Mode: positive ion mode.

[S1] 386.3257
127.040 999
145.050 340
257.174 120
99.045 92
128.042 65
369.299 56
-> Likely formula C22H40O4 ([M+NH4]+, ion C22H44NO4+). (p = 0.98). Eluted at 12.6 min.

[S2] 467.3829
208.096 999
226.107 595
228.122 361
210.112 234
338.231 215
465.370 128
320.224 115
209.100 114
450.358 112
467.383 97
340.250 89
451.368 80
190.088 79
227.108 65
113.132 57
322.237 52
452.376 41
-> Level 4: C27H51N2O4+. Eluted at 12.7 min.

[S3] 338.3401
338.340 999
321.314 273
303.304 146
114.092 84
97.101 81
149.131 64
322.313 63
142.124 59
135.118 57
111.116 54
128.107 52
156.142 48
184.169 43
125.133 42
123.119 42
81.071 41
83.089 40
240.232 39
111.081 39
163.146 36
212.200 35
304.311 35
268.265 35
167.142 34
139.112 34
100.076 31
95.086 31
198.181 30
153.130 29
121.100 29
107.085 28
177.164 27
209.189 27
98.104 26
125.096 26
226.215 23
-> Composition C22H44NO+; not identified further. Class: Fatty Acyls. (p = 1.00). Eluted at 12.4 min.

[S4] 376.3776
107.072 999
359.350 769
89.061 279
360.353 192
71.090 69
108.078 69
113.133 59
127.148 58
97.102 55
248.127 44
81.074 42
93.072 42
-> Likely formula C22H46O3 ([M+NH4]+, ion C22H50NO3+). (p = 0.95). Eluted at 13.1 min.
Structure candidates for C22H46O3 [M+NH4]+, most likely first: 2-(2-octadecoxyethoxy)ethanol, CCCCCCCCCCCCCCCCCCOCCOCCO (43%); 2-[2-(16-methylheptadecoxy)ethoxy]ethanol, CC(C)CCCCCCCCCCCCCCCOCCOCCO (3%); none of these (54%)

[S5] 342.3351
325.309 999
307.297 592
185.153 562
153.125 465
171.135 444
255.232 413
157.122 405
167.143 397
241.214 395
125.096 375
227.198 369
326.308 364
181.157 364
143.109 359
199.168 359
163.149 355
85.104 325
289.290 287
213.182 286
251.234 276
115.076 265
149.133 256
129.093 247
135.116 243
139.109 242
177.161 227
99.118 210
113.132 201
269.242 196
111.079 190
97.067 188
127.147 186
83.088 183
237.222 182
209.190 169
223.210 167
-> Fragment formulas: 325.309 C21H41O2+, 307.297 C21H39O+. Composition C21H44NO2+; not identified further. (p = 0.99). Eluted at 12.2 min.

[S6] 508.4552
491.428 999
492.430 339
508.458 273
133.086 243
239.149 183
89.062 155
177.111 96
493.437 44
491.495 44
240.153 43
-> Main product ions: 491.428 C28H59O6+, 239.149 C10H23O6+. Composition C28H62NO6+; not identified further. Class: Organooxygen compounds. (p = 0.99). Eluted at 12.8 min.

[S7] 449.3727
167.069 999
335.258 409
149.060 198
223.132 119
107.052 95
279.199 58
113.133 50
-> Composition C27H49N2O3+; not identified further. Another ion of the same compound would help confirm this. (p = 0.94). Eluted at 12.2 min.

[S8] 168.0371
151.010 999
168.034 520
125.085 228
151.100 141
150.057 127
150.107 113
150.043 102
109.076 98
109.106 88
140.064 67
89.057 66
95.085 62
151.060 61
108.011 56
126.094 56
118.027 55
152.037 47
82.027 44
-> Not annotated. Eluted at 13.2 min.

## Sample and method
Species: Euphorbia segetalis
MS platform: Maxis II q-TOF
Preparation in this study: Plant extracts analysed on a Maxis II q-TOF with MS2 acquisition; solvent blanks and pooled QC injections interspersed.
Material: stem
Dataset: Various plant parts
